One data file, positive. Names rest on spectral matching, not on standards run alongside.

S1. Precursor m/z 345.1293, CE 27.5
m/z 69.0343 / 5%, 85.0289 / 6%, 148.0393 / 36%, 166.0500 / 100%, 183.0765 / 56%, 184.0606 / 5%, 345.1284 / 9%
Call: Ion formula C14H21N2O8+; adduct and structure open.
Peaks:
  69.0343 C4H5O+
  85.0289 C4H5O2+
  148.0393 C8H6NO2+
  166.0500 C8H8NO3+
  183.0765 C8H11N2O3+
  184.0606 C8H10NO4+
  345.1284 C14H21N2O8+ (precursor)

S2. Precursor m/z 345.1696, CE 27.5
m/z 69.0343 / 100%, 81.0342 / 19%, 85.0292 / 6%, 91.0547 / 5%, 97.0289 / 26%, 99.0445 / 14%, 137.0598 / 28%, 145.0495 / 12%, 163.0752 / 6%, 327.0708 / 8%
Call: Ion formula C20H25O5+; adduct and structure open.
Peaks:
  69.0343 C4H5O+
  81.0342 C5H5O+
  85.0292 C4H5O2+
  91.0547 C7H7+
  97.0289 C5H5O2+
  99.0445 C5H7O2+
  137.0598 C8H9O2+
  145.0495 C6H9O4+
  163.0752 C10H11O2+

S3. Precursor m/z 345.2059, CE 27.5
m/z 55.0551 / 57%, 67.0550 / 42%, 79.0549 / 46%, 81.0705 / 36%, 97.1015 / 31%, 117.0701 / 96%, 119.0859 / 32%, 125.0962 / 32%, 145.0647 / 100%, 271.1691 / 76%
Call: Ion formula C21H29O4+; adduct and structure open.
Peaks:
  55.0551 C4H7+
  67.0550 C5H7+
  79.0549 C6H7+
  81.0705 C6H9+
  97.1015 C7H13+
  117.0701 C9H9+
  119.0859 C9H11+
  125.0962 C8H13O+
  145.0647 C10H9O+
  271.1691 C18H23O2+

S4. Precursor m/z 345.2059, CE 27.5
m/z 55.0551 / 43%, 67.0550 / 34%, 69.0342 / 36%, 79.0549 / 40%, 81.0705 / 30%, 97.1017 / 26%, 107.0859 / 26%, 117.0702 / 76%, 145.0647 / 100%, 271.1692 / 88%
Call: Ion formula C21H29O4+; adduct and structure open.
Peaks:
  55.0551 C4H7+
  67.0550 C5H7+
  69.0342 C4H5O+
  79.0549 C6H7+
  81.0705 C6H9+
  97.1017 C7H13+
  107.0859 C8H11+
  117.0702 C9H9+
  145.0647 C10H9O+
  271.1692 C18H23O2+

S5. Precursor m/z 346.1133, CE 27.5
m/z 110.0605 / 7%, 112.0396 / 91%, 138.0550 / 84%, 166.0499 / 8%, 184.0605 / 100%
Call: Ion C14H20NO9+, likely [M+H]+ of C14H19NO9; structure open.
Structure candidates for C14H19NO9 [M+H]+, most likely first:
  CC(C(=O)O)n1cccc(OC2OC(CO)C(O)C(O)C2O)c1=O (in silico), p=0.12
  none of these, p=0.88
Peaks:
  110.0605 C6H8NO+
  112.0396 C5H6NO2+
  138.0550 C7H8NO2+
  166.0499 C8H8NO3+
  184.0605 C8H10NO4+

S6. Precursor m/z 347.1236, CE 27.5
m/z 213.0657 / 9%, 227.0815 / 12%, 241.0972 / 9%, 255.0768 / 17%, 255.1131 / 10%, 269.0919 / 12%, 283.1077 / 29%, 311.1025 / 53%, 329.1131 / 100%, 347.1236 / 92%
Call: Ion C17H19N2O6+, likely [M+H]+ of C17H18N2O6; structure open.
Structure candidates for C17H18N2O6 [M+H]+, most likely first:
  O=Cc1cc(CCC(=O)O)c(Cc2[nH]c(C=O)cc2CCC(=O)O)[nH]1, p=0.20
  none of these, p=0.80
Peaks:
  213.0657 C12H9N2O2+
  227.0815 C13H11N2O2+
  241.0972 C14H13N2O2+
  255.0768 C14H11N2O3+
  255.1131 C15H15N2O2+
  269.0919 C15H13N2O3+
  283.1077 C16H15N2O3+
  311.1025 C17H15N2O4+
  329.1131 C17H17N2O5+
  347.1236 C17H19N2O6+ (precursor)

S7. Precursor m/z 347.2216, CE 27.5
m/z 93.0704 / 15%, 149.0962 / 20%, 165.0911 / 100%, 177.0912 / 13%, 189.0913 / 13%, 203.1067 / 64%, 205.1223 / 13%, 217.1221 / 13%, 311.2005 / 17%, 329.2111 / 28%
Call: Ion formula C21H31O4+; adduct and structure open.
Peaks:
  93.0704 C7H9+
  149.0962 C10H13O+
  165.0911 C10H13O2+
  177.0912 C11H13O2+
  189.0913 C12H13O2+
  203.1067 C13H15O2+
  205.1223 C13H17O2+
  217.1221 C14H17O2+
  311.2005 C21H27O2+
  329.2111 C21H29O3+

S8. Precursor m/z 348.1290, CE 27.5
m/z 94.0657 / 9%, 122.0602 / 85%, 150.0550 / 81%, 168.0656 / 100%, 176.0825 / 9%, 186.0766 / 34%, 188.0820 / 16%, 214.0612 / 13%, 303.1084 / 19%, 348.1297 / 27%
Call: Ion C14H22NO9+, likely [M+H]+ of C14H21NO9; structure open.
Peaks:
  94.0657 C6H8N+
  122.0602 C7H8NO+
  150.0550 C8H8NO2+
  168.0656 C8H10NO3+
  186.0766 C8H12NO4+
  303.1084 C13H19O8+
  348.1297 C14H22NO9+ (precursor)

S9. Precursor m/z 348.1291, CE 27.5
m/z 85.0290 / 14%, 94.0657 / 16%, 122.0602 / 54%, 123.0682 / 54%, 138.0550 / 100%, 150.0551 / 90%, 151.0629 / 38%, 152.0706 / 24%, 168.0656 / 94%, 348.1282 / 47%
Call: Ion C14H22NO9+, likely [M+H]+ of C14H21NO9; structure open.
Peaks:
  85.0290 C4H5O2+
  94.0657 C6H8N+
  122.0602 C7H8NO+
  123.0682 C7H9NO+•
  138.0550 C7H8NO2+
  150.0551 C8H8NO2+
  151.0629 C8H9NO2+•
  152.0706 C8H10NO2+
  168.0656 C8H10NO3+
  348.1282 C14H22NO9+ (precursor)

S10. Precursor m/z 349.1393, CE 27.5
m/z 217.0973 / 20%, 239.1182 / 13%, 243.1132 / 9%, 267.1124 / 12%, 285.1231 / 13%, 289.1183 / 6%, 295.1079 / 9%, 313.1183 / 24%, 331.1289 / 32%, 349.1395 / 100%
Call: Ion C17H21N2O6+, likely [M+H]+ of C17H20N2O6; structure open.
Peaks:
  217.0973 C12H13N2O2+
  239.1182 C15H15N2O+
  243.1132 C14H15N2O2+
  267.1124 C16H15N2O2+
  285.1231 C16H17N2O3+
  289.1183 C15H17N2O4+
  295.1079 C17H15N2O3+
  313.1183 C17H17N2O4+
  331.1289 C17H19N2O5+
  349.1395 C17H21N2O6+ (precursor)

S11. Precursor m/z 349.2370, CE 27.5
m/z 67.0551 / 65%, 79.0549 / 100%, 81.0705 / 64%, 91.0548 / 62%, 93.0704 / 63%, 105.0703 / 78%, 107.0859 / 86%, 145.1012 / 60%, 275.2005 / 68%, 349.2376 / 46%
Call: Ion formula C21H33O4+; adduct and structure open.
Structure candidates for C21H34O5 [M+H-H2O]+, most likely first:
  CCC=CCC1C(=O)C=CC1CCCCCCCC(=O)OCC(O)CO, p=0.38
  none of these, p=0.62
Peaks:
  67.0551 C5H7+
  79.0549 C6H7+
  81.0705 C6H9+
  91.0548 C7H7+
  93.0704 C7H9+
  105.0703 C8H9+
  107.0859 C8H11+
  145.1012 C11H13+
  275.2005 C18H27O2+
  349.2376 C21H33O4+ (precursor)

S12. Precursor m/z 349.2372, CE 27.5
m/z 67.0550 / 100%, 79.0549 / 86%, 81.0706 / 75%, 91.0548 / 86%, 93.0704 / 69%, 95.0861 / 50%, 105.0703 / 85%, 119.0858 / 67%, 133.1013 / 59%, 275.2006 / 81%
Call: Ion formula C21H33O4+; adduct and structure open.
Peaks:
  67.0550 C5H7+
  79.0549 C6H7+
  81.0706 C6H9+
  91.0548 C7H7+
  93.0704 C7H9+
  95.0861 C7H11+
  105.0703 C8H9+
  119.0858 C9H11+
  133.1013 C10H13+
  275.2006 C18H27O2+

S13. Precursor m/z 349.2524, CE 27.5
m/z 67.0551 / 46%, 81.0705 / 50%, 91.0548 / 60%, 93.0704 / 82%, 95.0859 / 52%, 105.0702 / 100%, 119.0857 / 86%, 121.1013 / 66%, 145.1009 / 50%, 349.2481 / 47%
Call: Ion formula C25H33O+; adduct and structure open.
Structure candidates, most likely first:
  CC(C=O)=CC=CC=C(C)C=CC=C(C)C=CC1C(C)=CC(O)CC1(C)C as [M+H-H2O]+, p=0.09
  CC(C=O)=CC=CC=C(C)C=CC=C(C)C=CC1C(C)=CC=CC1(C)C as [M+H]+ (in silico), p=0.04
  CC(C)=CC=CC(C)=CC=CC(C)=CC=CC=C(C)C=CC=C(C)C=O as [M+H]+ (in silico), p=0.03
  none of these, p=0.84
Peaks:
  67.0551 C5H7+
  81.0705 C6H9+
  91.0548 C7H7+
  93.0704 C7H9+
  95.0859 C7H11+
  105.0702 C8H9+
  119.0857 C9H11+
  121.1013 C9H13+
  145.1009 C11H13+

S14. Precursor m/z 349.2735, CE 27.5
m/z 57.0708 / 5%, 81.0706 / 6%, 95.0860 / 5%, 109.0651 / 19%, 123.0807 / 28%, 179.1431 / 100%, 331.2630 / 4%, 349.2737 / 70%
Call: Ion formula C22H37O3+; adduct and structure open.
Peaks:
  57.0708 C4H9+
  81.0706 C6H9+
  95.0860 C7H11+
  109.0651 C7H9O+
  123.0807 C8H11O+
  179.1431 C12H19O+
  331.2630 C22H35O2+
  349.2737 C22H37O3+ (precursor)

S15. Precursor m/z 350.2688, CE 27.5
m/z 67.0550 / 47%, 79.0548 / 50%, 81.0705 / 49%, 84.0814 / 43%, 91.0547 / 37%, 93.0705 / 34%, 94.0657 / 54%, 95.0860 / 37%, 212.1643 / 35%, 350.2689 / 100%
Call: Ion formula C21H36NO3+; adduct and structure open.
Peaks:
  67.0550 C5H7+
  79.0548 C6H7+
  81.0705 C6H9+
  84.0814 C5H10N+
  91.0547 C7H7+
  93.0705 C7H9+
  94.0657 C6H8N+
  95.0860 C7H11+
  212.1643 C12H22NO2+
  350.2689 C21H36NO3+ (precursor)

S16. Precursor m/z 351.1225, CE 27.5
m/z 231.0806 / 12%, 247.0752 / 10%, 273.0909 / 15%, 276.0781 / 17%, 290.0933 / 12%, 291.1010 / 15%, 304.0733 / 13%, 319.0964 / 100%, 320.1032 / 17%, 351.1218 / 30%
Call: Ion formula C21H19O5+; adduct and structure open.
Peaks:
  231.0806 C17H11O+
  247.0752 C17H11O2+
  273.0909 C19H13O2+
  276.0781 C18H12O3+•
  304.0733 C19H12O4+•
  319.0964 C20H15O4+
  351.1218 C21H19O5+ (precursor)

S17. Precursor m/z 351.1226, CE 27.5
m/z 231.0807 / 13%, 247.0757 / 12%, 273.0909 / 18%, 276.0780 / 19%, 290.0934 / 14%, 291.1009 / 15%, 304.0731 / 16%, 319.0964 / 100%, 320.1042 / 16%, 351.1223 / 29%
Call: Ion formula C21H19O5+; adduct and structure open.
Peaks:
  231.0807 C17H11O+
  247.0757 C17H11O2+
  273.0909 C19H13O2+
  276.0780 C18H12O3+•
  290.0934 C19H14O3+•
  304.0731 C19H12O4+•
  319.0964 C20H15O4+
  320.1042 C20H16O4+•
  351.1223 C21H19O5+ (precursor)

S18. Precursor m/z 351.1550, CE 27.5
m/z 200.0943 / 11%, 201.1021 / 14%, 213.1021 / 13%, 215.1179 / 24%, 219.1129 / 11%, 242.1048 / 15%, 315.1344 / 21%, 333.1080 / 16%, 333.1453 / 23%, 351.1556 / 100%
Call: Ion C17H23N2O6+, likely [M+H]+ of C17H22N2O6; structure open.
Peaks:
  200.0943 C12H12N2O+•
  201.1021 C12H13N2O+
  213.1021 C13H13N2O+
  215.1179 C13H15N2O+
  219.1129 C12H15N2O2+
  242.1048 C14H14N2O2+•
  315.1344 C17H19N2O4+
  333.1453 C17H21N2O5+
  351.1556 C17H23N2O6+ (precursor)

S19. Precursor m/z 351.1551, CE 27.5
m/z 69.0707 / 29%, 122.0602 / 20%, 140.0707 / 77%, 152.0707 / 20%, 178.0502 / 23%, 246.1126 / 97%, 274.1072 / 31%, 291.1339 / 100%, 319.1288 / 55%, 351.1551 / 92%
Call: Ion formula C17H23N2O6+; adduct and structure open.
Peaks:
  69.0707 C5H9+
  122.0602 C7H8NO+
  140.0707 C7H10NO2+
  152.0707 C8H10NO2+
  178.0502 C9H8NO3+
  246.1126 C14H16NO3+
  274.1072 C15H16NO4+
  291.1339 C15H19N2O4+
  319.1288 C16H19N2O5+
  351.1551 C17H23N2O6+ (precursor)

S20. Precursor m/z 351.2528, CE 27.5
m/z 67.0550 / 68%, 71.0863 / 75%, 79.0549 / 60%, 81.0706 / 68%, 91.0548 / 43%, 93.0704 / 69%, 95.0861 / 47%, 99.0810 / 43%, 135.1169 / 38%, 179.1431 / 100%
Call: Ion formula C21H35O4+; adduct and structure open.
Peaks:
  67.0550 C5H7+
  71.0863 C5H11+
  79.0549 C6H7+
  81.0706 C6H9+
  91.0548 C7H7+
  93.0704 C7H9+
  95.0861 C7H11+
  99.0810 C6H11O+
  135.1169 C10H15+
  179.1431 C12H19O+

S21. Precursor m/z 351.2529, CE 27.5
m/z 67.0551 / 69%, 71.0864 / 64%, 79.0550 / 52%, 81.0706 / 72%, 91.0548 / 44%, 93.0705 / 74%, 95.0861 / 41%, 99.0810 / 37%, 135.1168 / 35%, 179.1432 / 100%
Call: Ion formula C21H35O4+; adduct and structure open.
Peaks:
  67.0551 C5H7+
  71.0864 C5H11+
  79.0550 C6H7+
  81.0706 C6H9+
  91.0548 C7H7+
  93.0705 C7H9+
  95.0861 C7H11+
  99.0810 C6H11O+
  135.1168 C10H15+
  179.1432 C12H19O+

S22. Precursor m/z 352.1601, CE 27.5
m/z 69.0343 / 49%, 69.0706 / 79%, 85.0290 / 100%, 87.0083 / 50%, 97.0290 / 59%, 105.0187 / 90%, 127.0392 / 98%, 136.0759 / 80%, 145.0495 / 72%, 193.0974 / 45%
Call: Ion formula C14H26NO9+; adduct and structure open.
Peaks:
  69.0343 C4H5O+
  69.0706 C5H9+
  85.0290 C4H5O2+
  87.0083 C3H3O3+
  97.0290 C5H5O2+
  105.0187 C3H5O4+
  127.0392 C6H7O3+
  145.0495 C6H9O4+

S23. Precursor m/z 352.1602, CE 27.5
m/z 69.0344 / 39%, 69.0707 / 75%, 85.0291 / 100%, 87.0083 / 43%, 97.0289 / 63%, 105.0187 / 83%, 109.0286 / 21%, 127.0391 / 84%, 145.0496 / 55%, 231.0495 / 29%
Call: Ion C14H26NO9+, likely [M+NH4]+ of C14H22O9; structure open.
Structure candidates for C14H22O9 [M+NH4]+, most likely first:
  CC(C)=CCOC1OC(COC(=O)CC(=O)O)C(O)C(O)C1O (in silico), p=0.10
  C=CC(C)(C)OC1OC(COC(=O)CC(=O)O)C(O)C(O)C1O (in silico), p=0.04
  none of these, p=0.86
Peaks:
  69.0344 C4H5O+
  69.0707 C5H9+
  85.0291 C4H5O2+
  87.0083 C3H3O3+
  97.0289 C5H5O2+
  105.0187 C3H5O4+
  109.0286 C6H5O2+
  127.0391 C6H7O3+
  145.0496 C6H9O4+

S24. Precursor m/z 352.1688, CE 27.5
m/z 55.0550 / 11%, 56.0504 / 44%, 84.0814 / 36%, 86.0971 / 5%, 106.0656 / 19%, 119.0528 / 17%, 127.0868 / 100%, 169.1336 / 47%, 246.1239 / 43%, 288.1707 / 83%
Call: Formula only (level 4): C17H25N3O3S, [M+H]+.
Peaks:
  55.0550 C4H7+
  56.0504 C3H6N+
  84.0814 C5H10N+
  86.0971 C5H12N+
  106.0656 C7H8N+
  119.0528 C5H11OS+
  127.0868 C6H11N2O+
  169.1336 C9H17N2O+
  246.1239 C13H16N3O2+
  288.1707 C16H22N3O2+

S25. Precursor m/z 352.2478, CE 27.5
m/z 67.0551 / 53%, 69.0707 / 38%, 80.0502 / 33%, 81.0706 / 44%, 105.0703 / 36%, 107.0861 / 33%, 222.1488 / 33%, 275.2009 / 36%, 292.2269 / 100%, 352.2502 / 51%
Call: Ion formula C20H34NO4+; adduct and structure open.
Peaks:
  67.0551 C5H7+
  69.0707 C5H9+
  80.0502 C5H6N+
  81.0706 C6H9+
  105.0703 C8H9+
  107.0861 C8H11+
  222.1488 C13H20NO2+
  275.2009 C18H27O2+
  292.2269 C18H30NO2+
  352.2502 C20H34NO4+ (precursor)

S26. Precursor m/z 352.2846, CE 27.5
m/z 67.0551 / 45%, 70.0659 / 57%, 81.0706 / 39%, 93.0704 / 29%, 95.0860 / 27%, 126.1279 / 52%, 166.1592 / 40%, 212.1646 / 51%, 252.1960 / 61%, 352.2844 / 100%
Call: Ion formula C21H38NO3+; adduct and structure open.
Peaks:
  67.0551 C5H7+
  70.0659 C4H8N+
  81.0706 C6H9+
  93.0704 C7H9+
  95.0860 C7H11+
  126.1279 C8H16N+
  166.1592 C11H20N+
  212.1646 C12H22NO2+
  252.1960 C15H26NO2+
  352.2844 C21H38NO3+ (precursor)

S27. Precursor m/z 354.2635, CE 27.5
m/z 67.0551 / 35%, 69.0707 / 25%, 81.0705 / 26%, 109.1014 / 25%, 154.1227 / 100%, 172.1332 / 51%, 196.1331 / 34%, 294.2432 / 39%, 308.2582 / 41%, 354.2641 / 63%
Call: Ion formula C20H36NO4+; adduct and structure open.
Peaks:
  67.0551 C5H7+
  69.0707 C5H9+
  81.0705 C6H9+
  109.1014 C8H13+
  154.1227 C9H16NO+
  172.1332 C9H18NO2+
  196.1331 C11H18NO2+
  294.2432 C18H32NO2+
  308.2582 C19H34NO2+
  354.2641 C20H36NO4+ (precursor)

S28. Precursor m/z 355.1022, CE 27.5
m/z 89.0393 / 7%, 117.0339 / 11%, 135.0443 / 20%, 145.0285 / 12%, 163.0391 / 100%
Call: C16H18O9, seen as [M+H]+. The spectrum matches Chlorogenic Acid, C(=O)(C=Cc1ccc(O)c(O)c1)OC1CC(O)(C(=O)O)CC(O)C1O (MSI level 2). Alternative with the same formula: Cryptochlorogenic acid (O=C(C=Cc1ccc(O)c(O)c1)OC1C(O)CC(O)(C(=O)O)CC1O).
Peaks:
  89.0393 C7H5+
  117.0339 C8H5O+
  135.0443 C8H7O2+
  145.0285 C9H5O2+
  163.0391 C9H7O3+

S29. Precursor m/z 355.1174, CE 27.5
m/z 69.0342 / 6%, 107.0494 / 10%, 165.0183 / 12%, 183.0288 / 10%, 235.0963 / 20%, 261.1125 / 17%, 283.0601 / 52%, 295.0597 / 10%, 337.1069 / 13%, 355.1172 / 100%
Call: Ion formula C20H19O6+; adduct and structure open.
Peaks:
  69.0342 C4H5O+
  107.0494 C7H7O+
  165.0183 C8H5O4+
  183.0288 C8H7O5+
  235.0963 C13H15O4+
  283.0601 C16H11O5+
  295.0597 C17H11O5+
  337.1069 C20H17O5+
  355.1172 C20H19O6+ (precursor)

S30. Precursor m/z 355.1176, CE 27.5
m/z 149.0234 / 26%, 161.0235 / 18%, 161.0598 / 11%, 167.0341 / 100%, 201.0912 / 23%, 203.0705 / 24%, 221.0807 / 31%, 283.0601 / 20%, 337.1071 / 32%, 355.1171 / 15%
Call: Ion formula C20H19O6+; adduct and structure open.
Peaks:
  149.0234 C8H5O3+
  161.0235 C9H5O3+
  161.0598 C10H9O2+
  167.0341 C8H7O4+
  201.0912 C13H13O2+
  203.0705 C12H11O3+
  221.0807 C12H13O4+
  283.0601 C16H11O5+
  337.1071 C20H17O5+
  355.1171 C20H19O6+ (precursor)

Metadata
Species named by the depositors: Artocarpus heterophyllus
Mass spectrometer: Q Exactive
Study: Reference metabolome of Artocarpus heterophyllus, several tissues, redundant spectra removed
